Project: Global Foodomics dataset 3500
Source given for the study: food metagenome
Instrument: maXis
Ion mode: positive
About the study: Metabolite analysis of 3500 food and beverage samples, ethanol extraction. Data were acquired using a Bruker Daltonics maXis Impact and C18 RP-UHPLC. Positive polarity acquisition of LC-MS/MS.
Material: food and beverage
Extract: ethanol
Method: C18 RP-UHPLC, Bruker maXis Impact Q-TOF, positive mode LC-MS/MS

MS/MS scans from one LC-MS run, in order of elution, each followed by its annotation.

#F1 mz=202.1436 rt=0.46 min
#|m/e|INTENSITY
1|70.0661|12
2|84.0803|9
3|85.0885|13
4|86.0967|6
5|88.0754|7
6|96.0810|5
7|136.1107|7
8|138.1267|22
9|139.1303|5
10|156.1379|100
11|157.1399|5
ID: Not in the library, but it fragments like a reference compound (CC(C)CC(NCCCCCC(=O)O)C(=O)O) offset by -44.0262 = -C2H4O. (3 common, 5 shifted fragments) That gives C10H19NO3 ([M+H]+). The scaffold is a hypothesis.
Peaks:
  156.1379: C9H18NO+ (CH2O2 lost)
  138.1267: C9H16N+ (CH2O2 + H2O lost)
  96.0810: C6H10N+ (C4H10O3 lost)
  88.0754: C4H10NO+ (C6H10O2 lost)
  86.0967: C5H12N+ (C5H8O3 lost)

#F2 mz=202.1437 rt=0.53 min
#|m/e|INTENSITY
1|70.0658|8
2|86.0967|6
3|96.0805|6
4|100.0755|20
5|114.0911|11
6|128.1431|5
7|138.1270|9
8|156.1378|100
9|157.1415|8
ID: Likely formula C10H19NO3 ([M+H]+, ion C10H20NO3+). Class: Carboxylic acids and derivatives. Estimated probability 0.97.
Peaks:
  156.1378: C9H18NO+ (CH2O2 lost)
  138.1270: C9H16N+ (CH2O2 + H2O lost)
  128.1431: C8H18N+ (C2H2O3 lost)
  114.0911: C6H12NO+ (C4H8O2 lost)
  100.0755: C5H10NO+ (C5H10O2 lost)
  96.0805: C6H10N+ (C4H10O3 lost)
  86.0967: C5H12N+ (C5H8O3 lost)
  70.0658: C4H8N+ (C6H12O3 lost)
Ranked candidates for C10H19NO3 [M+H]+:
  CC(=O)C(C)NC(CC(C)C)C(=O)O (in silico) 8%
  CCC(C)C(NC(C)C(C)=O)C(=O)O (in silico) 7%
  not listed 85%

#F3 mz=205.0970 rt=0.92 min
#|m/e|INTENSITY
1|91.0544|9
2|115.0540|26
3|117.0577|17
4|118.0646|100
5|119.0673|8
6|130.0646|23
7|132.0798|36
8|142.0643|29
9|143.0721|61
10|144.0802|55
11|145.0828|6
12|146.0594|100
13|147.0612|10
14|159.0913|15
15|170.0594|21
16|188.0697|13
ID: C11H12N2O2, seen as [M+H]+. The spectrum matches Tryptophan, NC(Cc1c[nH]c2ccccc12)C(=O)O (MSI level 2). (Indoles and derivatives).
Peaks:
  188.0697: C11H10NO2+ (NH3 lost)
  170.0594: C11H8NO+ (H2O + NH3 lost)
  159.0913: C10H11N2+ tryptophan immonium
  146.0594: C9H8NO+ (C2H5NO lost)
  144.0802: C10H10N+ (CH3NO2 lost)
  143.0721: C10H9N+•
  142.0643: C10H8N+ (CH5NO2 lost)
  132.0798: C9H10N+ (C2H3NO2 lost)
  130.0646: C9H8N+ indolylmethyl (quinolinium)
  118.0646: C8H8N+ (C3H5NO2 lost)
  117.0577: C8H7N+•
  115.0540: C9H7+ (C2H6N2O2 lost)
  91.0544: C7H7+ (C4H6N2O2 lost)

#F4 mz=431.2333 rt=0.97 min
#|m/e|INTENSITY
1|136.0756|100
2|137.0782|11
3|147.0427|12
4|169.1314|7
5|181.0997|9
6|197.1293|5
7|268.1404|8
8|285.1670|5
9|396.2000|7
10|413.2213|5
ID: Unassigned.

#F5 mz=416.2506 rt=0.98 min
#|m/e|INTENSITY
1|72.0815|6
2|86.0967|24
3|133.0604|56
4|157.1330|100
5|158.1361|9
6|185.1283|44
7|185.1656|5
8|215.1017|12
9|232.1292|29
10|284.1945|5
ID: Likely formula C18H33N5O6 ([M+H]+, ion C18H34N5O6+). Class: Polypeptides. Estimated probability 1.00.
Peaks:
  232.1292: C9H18N3O4+ (C9H16N2O2 lost)
  215.1017: C9H15N2O4+
  185.1283: C9H17N2O2+
  157.1330: C8H17N2O+
  133.0604: C4H9N2O3+
  86.0967: C5H12N+
  72.0815: C4H10N+
Ranked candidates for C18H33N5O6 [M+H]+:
  CC(C)CC(NC(=O)C(C)N)C(=O)NC(C(=O)NC(CC(N)=O)C(=O)O)C(C)C (in silico) 7%
  CCC(C)C(NC(=O)C(C)N)C(=O)NC(C(=O)NC(CC(N)=O)C(=O)O)C(C)C (in silico) 4%
  not listed 89%

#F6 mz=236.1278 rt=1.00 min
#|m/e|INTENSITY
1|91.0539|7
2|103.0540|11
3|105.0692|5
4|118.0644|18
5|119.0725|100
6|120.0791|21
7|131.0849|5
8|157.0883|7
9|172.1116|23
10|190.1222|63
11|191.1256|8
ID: Likely formula C13H17NO3 ([M+H]+, ion C13H18NO3+). Class: Carboxylic acids and derivatives. Estimated probability 0.95.
Peaks:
  190.1222: C12H16NO+ (CH2O2 lost)
  172.1116: C12H14N+ (CH2O2 + H2O lost)
  131.0849: C10H11+ (C3H7NO3 lost)
  119.0725: C8H9N+•
  118.0644: C8H8N+ (C5H10O3 lost)
  105.0692: C8H9+ (C5H9NO3 lost)
  103.0540: C8H7+ (C5H11NO3 lost)
  91.0539: C7H7+ (C6H11NO3 lost)
Ranked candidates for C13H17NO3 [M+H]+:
  CC(=O)C(C)NC(Cc1ccccc1)C(=O)O (in silico) 19%
  not listed 81%

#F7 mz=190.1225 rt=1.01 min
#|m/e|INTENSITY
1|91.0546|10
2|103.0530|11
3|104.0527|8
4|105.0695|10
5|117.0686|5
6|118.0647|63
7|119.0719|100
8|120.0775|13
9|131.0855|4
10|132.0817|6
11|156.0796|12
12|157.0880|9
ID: Ion formula C12H16NO+; adduct and structure open. May be an in-source fragment. Estimated probability 0.99.
Peaks:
  156.0796: C11H10N+ (CH6O lost)
  131.0855: C10H11+ (C2H5NO lost)
  119.0719: C8H9N+•
  118.0647: C8H8N+ (C4H8O lost)
  117.0686: C9H9+ (C3H7NO lost)
  105.0695: C8H9+ (C4H7NO lost)
  103.0530: C8H7+ (C4H9NO lost)
  91.0546: C7H7+ (C5H9NO lost)

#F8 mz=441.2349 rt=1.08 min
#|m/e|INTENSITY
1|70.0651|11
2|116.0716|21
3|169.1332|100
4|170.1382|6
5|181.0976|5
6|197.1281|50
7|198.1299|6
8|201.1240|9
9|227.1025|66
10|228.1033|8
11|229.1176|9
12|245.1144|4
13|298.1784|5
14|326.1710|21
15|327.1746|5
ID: Likely formula C20H32N4O7 ([M+H]+, ion C20H33N4O7+). Class: Polypeptides. Estimated probability 0.99.
Peaks:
  326.1710: C15H24N3O5+ (C5H9NO2 lost)
  298.1784: C19H24NO2+ (CH9N3O5 lost)
  229.1176: C10H17N2O4+
  227.1025: C10H15N2O4+
  197.1281: C10H17N2O2+
  169.1332: C9H17N2O+
  70.0651: C4H8N+
Ranked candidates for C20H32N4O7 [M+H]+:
  CC(C)C(NC(=O)C1CCCN1)C(=O)NC(CCC(=O)O)C(=O)N1CCCC1C(=O)O (in silico) 22%
  not listed 78%

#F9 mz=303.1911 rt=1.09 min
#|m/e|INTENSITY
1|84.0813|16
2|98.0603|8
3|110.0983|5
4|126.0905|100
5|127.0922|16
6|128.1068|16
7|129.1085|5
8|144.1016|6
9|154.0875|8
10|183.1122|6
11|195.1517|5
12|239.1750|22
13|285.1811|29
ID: Likely formula C14H26N2O5 ([M+H]+, ion C14H27N2O5+). Class: Carboxylic acids and derivatives. Estimated probability 0.91.
Peaks:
  285.1811: C14H25N2O4+ (H2O lost)
  239.1750: C13H23N2O2+ (CH2O2 + H2O lost)
  183.1122: C9H15N2O2+ (C5H12O3 lost)
  144.1016: C7H14NO2+ (C7H13NO3 lost)
  128.1068: C7H14NO+ (C7H13NO4 lost)
  126.0905: C7H12NO+ (C7H15NO4 lost)
  98.0603: C5H8NO+
  84.0813: C5H10N+

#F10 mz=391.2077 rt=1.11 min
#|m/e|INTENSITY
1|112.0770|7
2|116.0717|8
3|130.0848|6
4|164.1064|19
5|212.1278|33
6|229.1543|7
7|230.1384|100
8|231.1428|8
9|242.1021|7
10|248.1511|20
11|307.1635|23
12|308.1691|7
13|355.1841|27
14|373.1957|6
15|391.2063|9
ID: Likely formula C17H30N2O8 ([M+H]+, ion C17H31N2O8+). Class: Carboxylic acids and derivatives. Estimated probability 0.92.
Peaks:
  391.2063: precursor
  373.1957: C17H29N2O7+ (H2O lost)
  355.1841: C17H27N2O6+ (2 H2O lost)
  307.1635: C16H23N2O4+ (CH8O4 lost)
  248.1511: C14H20N2O2+•
  242.1021: C11H16NO5+ (C6H15NO3 lost)
  230.1384: C11H20NO4+ (C6H11NO4 lost)
  229.1543: C11H21N2O3+ (C6H10O5 lost)
  212.1278: C11H18NO3+ (C6H13NO5 lost)
  164.1064: C10H14NO+
  130.0848: C6H12NO2+
Ranked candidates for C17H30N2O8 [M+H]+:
  CC(C)CC(NCC(=O)C(O)C(O)C(O)CO)C(=O)N1CCCC1C(=O)O (in silico) 17%
  CCC(C)C(NCC(=O)C(O)C(O)C(O)CO)C(=O)N1CCCC1C(=O)O (in silico) 3%
  not listed 80%

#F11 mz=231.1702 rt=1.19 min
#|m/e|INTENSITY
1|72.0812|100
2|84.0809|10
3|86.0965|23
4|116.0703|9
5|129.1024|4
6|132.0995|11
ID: Likely formula C11H22N2O3 ([M+H]+, ion C11H23N2O3+). Class: Carboxylic acids and derivatives. Estimated probability 0.96.
Peaks:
  129.1024: C6H13N2O+ (C5H10O2 lost)
  116.0703: C5H10NO2+ (C6H13NO lost)
  86.0965: C5H12N+ (C6H11NO3 lost)
  84.0809: C5H10N+ (C6H13NO3 lost)
  72.0812: C4H10N+ (C7H13NO3 lost)

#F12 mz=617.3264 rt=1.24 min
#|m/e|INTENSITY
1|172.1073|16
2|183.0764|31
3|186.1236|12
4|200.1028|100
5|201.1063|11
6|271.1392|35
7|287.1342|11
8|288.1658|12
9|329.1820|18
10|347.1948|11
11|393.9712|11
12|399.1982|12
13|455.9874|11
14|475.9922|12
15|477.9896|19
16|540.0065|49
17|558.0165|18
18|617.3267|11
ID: Likely formula C25H44N8O10 ([M+H]+, ion C25H45N8O10+). Estimated probability 0.97.
Peaks:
  617.3267: precursor
  347.1948: C19H27N2O4+
  288.1658: C11H22N5O4+
  200.1028: C8H14N3O3+
  186.1236: C8H16N3O2+
  183.0764: C8H11N2O3+
  172.1073: C7H14N3O2+

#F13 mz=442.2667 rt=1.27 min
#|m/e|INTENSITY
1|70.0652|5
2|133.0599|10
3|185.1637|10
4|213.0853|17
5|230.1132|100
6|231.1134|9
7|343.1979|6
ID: Likely formula C20H35N5O6 ([M+H]+, ion C20H36N5O6+). Estimated probability 0.99.
Peaks:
  230.1132: C9H16N3O4+
  185.1637: C10H21N2O+
  133.0599: C4H9N2O3+
  70.0652: C4H8N+
Ranked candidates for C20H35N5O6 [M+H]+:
  CCC(C)C(N)C(=O)NC(C(=O)N1CCCC1C(=O)NC(CC(N)=O)C(=O)O)C(C)C (in silico) 10%
  CC(C)CC(N)C(=O)NC(C(=O)N1CCCC1C(=O)NC(CC(N)=O)C(=O)O)C(C)C (in silico) 7%
  not listed 83%

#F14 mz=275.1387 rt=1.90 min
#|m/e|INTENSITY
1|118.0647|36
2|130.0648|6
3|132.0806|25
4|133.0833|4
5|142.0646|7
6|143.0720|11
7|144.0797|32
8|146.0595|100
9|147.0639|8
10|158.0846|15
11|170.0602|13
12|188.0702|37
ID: Likely formula C15H18N2O3 ([M+H]+, ion C15H19N2O3+). Class: Carboxylic acids and derivatives. Estimated probability 0.95.
Peaks:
  188.0702: C11H10NO2+ (C4H9NO lost)
  170.0602: C11H8NO+ (C4H11NO2 lost)
  146.0595: C9H8NO+ (C6H11NO2 lost)
  144.0797: C10H10N+ (C5H9NO3 lost)
  143.0720: C10H9N+•
  142.0646: C10H8N+ (C5H11NO3 lost)
  132.0806: C9H10N+ (C6H9NO3 lost)
  130.0648: C9H8N+ (C6H11NO3 lost)
  118.0647: C8H8N+ (C7H11NO3 lost)
Ranked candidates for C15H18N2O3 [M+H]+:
  C4:0 N-Acyl Tryptophan, CCCC(=O)NC(Cc1c[nH]c2ccccc12)C(=O)O (in silico) 7%
  3-(1H-indol-3-yl)-2-(2-methylpropanamido)propanoic acid, CC(C)C(=O)NC(Cc1c[nH]c2ccccc12)C(=O)O 5%
  not listed 88%

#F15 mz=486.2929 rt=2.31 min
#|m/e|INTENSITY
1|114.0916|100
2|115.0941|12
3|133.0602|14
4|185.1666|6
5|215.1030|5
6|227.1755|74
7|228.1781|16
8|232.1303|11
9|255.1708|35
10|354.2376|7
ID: Likely formula C22H39N5O7 ([M+H]+, ion C22H40N5O7+). Class: Carboxylic acids and derivatives. Estimated probability 0.95.
Peaks:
  354.2376: C18H32N3O4+ (C4H8N2O3 lost)
  227.1755: C12H23N2O2+
  133.0602: C4H9N2O3+
  114.0916: C6H12NO+

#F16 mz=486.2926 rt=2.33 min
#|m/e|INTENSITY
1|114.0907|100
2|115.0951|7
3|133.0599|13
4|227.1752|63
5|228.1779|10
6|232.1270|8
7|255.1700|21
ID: Likely formula C22H39N5O7 ([M+H]+, ion C22H40N5O7+). Class: Carboxylic acids and derivatives. Estimated probability 0.95.
Peaks:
  255.1700: C13H23N2O3+
  227.1752: C12H23N2O2+
  133.0599: C4H9N2O3+
  114.0907: C6H12NO+

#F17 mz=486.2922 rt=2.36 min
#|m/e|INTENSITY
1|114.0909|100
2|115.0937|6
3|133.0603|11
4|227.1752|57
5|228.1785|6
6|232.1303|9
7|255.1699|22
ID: Likely formula C22H39N5O7 ([M+H]+, ion C22H40N5O7+). Class: Carboxylic acids and derivatives. Estimated probability 0.95.
Peaks:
  255.1699: C13H23N2O3+
  227.1752: C12H23N2O2+
  133.0603: C4H9N2O3+
  114.0909: C6H12NO+

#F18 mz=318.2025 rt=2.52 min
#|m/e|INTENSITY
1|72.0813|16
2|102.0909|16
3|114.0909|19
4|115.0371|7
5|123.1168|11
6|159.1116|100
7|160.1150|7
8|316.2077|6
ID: Likely formula C14H27N3O5 ([M+H]+, ion C14H28N3O5+). Class: Carboxylic acids and derivatives. Estimated probability 0.97.
Peaks:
  159.1116: C7H15N2O2+ (C7H13NO3 lost)
  123.1168: C9H15+ (C5H13N3O5 lost)
  114.0909: C6H12NO+
  102.0909: C5H12NO+
  72.0813: C4H10N+
Ranked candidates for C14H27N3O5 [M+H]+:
  Ser-Val-Leu, CC(C)CC(NC(=O)C(NC(=O)C(N)CO)C(C)C)C(=O)O 14%
  Ser-Val-Ile, CCC(C)C(NC(=O)C(NC(=O)C(N)CO)C(C)C)C(=O)O 7%
  not listed 79%

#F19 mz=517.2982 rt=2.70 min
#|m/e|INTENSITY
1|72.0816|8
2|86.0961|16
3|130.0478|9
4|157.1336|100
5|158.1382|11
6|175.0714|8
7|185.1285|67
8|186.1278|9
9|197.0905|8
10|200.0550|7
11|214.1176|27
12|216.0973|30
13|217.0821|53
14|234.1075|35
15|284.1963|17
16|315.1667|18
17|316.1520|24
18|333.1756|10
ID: Likely formula C22H40N6O8 ([M+H]+, ion C22H41N6O8+). Class: Carboxylic acids and derivatives. Estimated probability 0.98.
Peaks:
  333.1756: C13H25N4O6+ (C9H16N2O2 lost)
  316.1520: C15H24O7+•
  284.1963: C14H26N3O3+
  234.1075: C8H16N3O5+
  216.0973: C8H14N3O4+
  214.1176: C9H16N3O3+
  200.0550: C8H10NO5+
  197.0905: C9H13N2O3+
  186.1278: C13H16N+
  185.1285: C9H17N2O2+
  157.1336: C8H17N2O+
  86.0961: C5H12N+

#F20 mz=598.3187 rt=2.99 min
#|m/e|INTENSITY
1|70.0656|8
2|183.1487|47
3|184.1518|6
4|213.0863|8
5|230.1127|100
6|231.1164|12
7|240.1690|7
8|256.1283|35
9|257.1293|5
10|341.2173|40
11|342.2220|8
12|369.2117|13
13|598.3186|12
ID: Likely formula C26H43N7O9 ([M+H]+, ion C26H44N7O9+). Class: Polypeptides. Estimated probability 0.97.
Peaks:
  598.3186: precursor
  256.1283: C11H18N3O4+
  240.1690: C12H22N3O2+
  230.1127: C9H16N3O4+
  213.0863: C9H13N2O4+
  183.1487: C10H19N2O+
  70.0656: C4H8N+
Ranked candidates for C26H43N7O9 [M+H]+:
  CCC(C)C(NC(=O)C1CCCN1C(=O)CNC(=O)C(N)C(C)O)C(=O)N1CCCC1C(=O)NC(CC(N)=O)C(=O)O (in silico) 15%
  not listed 85%

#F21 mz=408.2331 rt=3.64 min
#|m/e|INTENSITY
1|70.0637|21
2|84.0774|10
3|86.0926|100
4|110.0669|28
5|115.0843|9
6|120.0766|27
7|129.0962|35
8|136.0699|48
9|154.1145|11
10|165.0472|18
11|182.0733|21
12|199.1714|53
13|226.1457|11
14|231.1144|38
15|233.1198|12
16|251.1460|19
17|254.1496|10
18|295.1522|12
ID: No confident match or formula.

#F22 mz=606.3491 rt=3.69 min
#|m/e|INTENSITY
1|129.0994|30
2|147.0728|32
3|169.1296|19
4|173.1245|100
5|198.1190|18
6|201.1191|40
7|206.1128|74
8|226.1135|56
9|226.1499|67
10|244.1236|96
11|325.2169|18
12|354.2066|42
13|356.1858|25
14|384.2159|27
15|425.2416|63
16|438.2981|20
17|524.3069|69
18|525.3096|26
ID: Unassigned.

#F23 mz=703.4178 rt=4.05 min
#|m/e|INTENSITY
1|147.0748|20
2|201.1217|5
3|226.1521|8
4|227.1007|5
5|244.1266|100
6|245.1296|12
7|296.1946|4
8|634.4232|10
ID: Not annotated.

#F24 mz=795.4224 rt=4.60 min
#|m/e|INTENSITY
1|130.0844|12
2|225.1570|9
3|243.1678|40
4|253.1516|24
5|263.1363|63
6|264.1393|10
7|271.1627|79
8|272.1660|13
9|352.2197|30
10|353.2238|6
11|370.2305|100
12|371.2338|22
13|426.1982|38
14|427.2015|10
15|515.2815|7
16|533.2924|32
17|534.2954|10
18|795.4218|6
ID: Unknown.

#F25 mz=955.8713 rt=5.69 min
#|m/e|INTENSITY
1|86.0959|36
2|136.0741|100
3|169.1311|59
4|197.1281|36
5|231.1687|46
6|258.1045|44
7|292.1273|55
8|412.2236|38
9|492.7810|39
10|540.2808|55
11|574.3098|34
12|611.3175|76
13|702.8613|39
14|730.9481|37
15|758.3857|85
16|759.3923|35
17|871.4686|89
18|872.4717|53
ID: No annotation.

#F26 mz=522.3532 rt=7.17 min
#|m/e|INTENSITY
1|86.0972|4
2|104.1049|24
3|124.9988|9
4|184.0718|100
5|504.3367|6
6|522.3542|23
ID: LPC 18:1, C26H52NO7P, [M+H]+ (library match). Double-bond position and branching are not determined. Belongs to lysophosphatidylcholine.
Peaks:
  522.3542: precursor
  184.0718: C5H15NO4P+
  124.9988: C2H6O4P+

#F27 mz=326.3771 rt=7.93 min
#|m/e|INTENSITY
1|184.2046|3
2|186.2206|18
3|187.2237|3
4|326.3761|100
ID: Didecyl-dimethylammonium, CCCCCCCCCC[N+](C)(C)CCCCCCCCCC or a close isomer (C22H48N, [M]+). Class: Organonitrogen compounds. Estimated probability 0.96.
Peaks:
  326.3761: precursor
  186.2206: C12H28N+ (C10H20 lost)
  184.2046: C12H26N+ (C10H22 lost)
Ranked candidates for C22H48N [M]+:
  Didecyl-dimethylammonium, CCCCCCCCCC[N+](C)(C)CCCCCCCCCC 96%
  not listed 4%

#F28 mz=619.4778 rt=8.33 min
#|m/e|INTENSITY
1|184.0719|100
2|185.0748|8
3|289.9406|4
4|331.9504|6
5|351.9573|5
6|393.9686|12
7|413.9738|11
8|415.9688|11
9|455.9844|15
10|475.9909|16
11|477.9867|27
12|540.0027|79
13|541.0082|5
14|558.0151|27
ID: Lipid: SM 28:1;O2 (C33H67N2O6P, [M+H]+).
Peaks:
  184.0719: C5H15NO4P+

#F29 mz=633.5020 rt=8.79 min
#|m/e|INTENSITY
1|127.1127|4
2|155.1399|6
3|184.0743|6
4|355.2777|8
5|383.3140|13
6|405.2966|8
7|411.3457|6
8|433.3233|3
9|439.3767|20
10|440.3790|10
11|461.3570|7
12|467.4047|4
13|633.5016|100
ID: Best ion formula, uncertain: C37H70NaO6+.
Peaks:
  633.5016: precursor
  467.4047: C27H56NaO4+ (C10H14O2 lost)
  461.3570: C27H50NaO4+ (C10H20O2 lost)
  439.3767: C27H51O4+ (C10H19NaO2 lost)
  411.3457: C25H47O4+
  405.2966: C23H42NaO4+
  383.3140: C23H43O4+
